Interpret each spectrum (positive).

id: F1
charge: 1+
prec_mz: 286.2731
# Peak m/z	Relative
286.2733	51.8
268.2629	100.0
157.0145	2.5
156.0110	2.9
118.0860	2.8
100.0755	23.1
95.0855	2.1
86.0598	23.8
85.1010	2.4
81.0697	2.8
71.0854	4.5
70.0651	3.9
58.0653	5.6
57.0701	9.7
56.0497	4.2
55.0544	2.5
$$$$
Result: C17H36NO2+; most likely C17H35NO2 as [M+H]+. No structure assigned. It comes off at 2.8 min.
Annotated peaks: 286.2733 = C17H36NO2+ precursor | 268.2629 = C17H34NO+ (loss of H2O) | 100.0755 = C5H10NO+ (loss of C12H26O) | 86.0598 = C4H8NO+ | 71.0854 = C5H11+ | 58.0653 = C3H8N+ | 57.0701 = C4H9+ | 56.0497 = C3H6N+

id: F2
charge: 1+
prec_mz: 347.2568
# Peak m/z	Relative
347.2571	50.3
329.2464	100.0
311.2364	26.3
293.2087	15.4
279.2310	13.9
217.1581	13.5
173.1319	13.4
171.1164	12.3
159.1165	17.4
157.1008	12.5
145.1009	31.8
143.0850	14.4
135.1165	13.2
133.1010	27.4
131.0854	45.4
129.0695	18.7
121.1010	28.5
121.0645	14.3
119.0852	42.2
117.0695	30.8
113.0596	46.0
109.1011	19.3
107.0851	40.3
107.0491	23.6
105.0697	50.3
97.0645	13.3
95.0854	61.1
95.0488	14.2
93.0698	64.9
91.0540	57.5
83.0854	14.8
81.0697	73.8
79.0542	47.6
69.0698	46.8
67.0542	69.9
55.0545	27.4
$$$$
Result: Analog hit: 12,15-dihydroxy-7-methyl-8-oxabicyclo[11.3.0]hexadeca-2,10-dien-9-one | CC1CCCC=CC2CC(O)CC2C(O)C=CC(=O)O1 | [M+H-H2O]+ | delta +84.0939 | +C6H12. That gives C22H35O3+. The link is tentative. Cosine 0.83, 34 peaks. It comes off at 2.8 min.
Annotated peaks: 347.2571 = C22H35O3+ precursor | 329.2464 = C22H33O2+ (loss of H2O) | 311.2364 = C22H31O+ (loss of 2 H2O) | 217.1581 = C15H21O+ (loss of C7H14O2) | 173.1319 = C13H17+ (loss of C9H18O3) | 171.1164 = C13H15+ (loss of C9H20O3) | 159.1165 = C12H15+ (loss of C10H20O3) | 157.1008 = C12H13+ (loss of C10H22O3) | 145.1009 = C11H13+ | 143.0850 = C11H11+ | 133.1010 = C10H13+ | 131.0854 = C10H11+ | 129.0695 = C10H9+ | 121.1010 = C9H13+ | 121.0645 = C8H9O+ | 119.0852 = C9H11+ | 117.0695 = C9H9+ | 109.1011 = C8H13+ | 107.0851 = C8H11+ | 107.0491 = C7H7O+ | 105.0697 = C8H9+ | 95.0854 = C7H11+ | 95.0488 = C6H7O+ | 93.0698 = C7H9+ | 91.0540 = C7H7+ | 83.0854 = C6H11+ | 81.0697 = C6H9+ | 79.0542 = C6H7+ | 69.0698 = C5H9+ | 67.0542 = C5H7+ | 55.0545 = C4H7+

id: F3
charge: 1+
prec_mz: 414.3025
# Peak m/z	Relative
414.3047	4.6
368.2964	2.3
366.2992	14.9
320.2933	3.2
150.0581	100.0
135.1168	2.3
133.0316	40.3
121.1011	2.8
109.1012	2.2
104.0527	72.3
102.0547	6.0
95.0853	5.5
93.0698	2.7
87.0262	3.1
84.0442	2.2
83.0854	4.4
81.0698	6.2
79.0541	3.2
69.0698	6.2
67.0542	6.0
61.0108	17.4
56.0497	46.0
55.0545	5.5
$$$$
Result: C23H44NO3S+; most likely C23H43NO3S as [M+H]+. No structure assigned. It comes off at 3.3 min.
Annotated peaks: 414.3047 = C23H44NO3S+ precursor | 366.2992 = C22H40NO3+ (loss of CH4S) | 150.0581 = C5H12NO2S+ | 133.0316 = C5H9O2S+ | 104.0527 = C4H10NS+ | 102.0547 = C4H8NO2+ | 95.0853 = C7H11+ | 83.0854 = C6H11+ | 81.0698 = C6H9+ | 69.0698 = C5H9+ | 67.0542 = C5H7+ | 61.0108 = C2H5S+ | 56.0497 = C3H6N+ | 55.0545 = C4H7+

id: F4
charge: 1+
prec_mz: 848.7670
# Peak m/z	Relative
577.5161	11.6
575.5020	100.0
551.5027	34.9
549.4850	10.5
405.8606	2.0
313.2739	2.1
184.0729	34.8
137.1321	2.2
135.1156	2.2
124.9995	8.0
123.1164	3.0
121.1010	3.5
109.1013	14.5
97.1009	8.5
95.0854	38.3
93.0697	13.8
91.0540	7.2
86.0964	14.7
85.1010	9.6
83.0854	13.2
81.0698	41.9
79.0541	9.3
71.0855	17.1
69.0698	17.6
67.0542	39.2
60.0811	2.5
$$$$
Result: Formula only (level 4): ion C53H102NO6+; adduct uncertain. It comes off at 5.5 min.
Annotated peaks: 577.5161 = C37H69O4+ | 575.5020 = C37H67O4+ | 551.5027 = C35H67O4+ | 549.4850 = C35H65O4+ | 184.0729 = C9H12O4+• | 109.1013 = C8H13+ | 97.1009 = C7H13+ | 95.0854 = C7H11+ | 93.0697 = C7H9+ | 91.0540 = C7H7+ | 86.0964 = C5H12N+ | 85.1010 = C6H13+ | 83.0854 = C6H11+ | 81.0698 = C6H9+ | 79.0541 = C6H7+ | 71.0855 = C5H11+ | 69.0698 = C5H9+ | 67.0542 = C5H7+

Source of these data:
Species: Mus musculus
Mass spectrometer: Q Exactive
Study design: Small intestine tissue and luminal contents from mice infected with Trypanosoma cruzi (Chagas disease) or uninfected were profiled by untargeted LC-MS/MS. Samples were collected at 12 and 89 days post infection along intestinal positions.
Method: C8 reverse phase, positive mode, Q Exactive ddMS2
Material: small intestine tissue
Time: 12 days post infection
Distance from anus: 25 cm
Health: healthy
Treatment: uninfected control
Setting: jejunum
Project: Mice GIMap Small-Intestine Positive
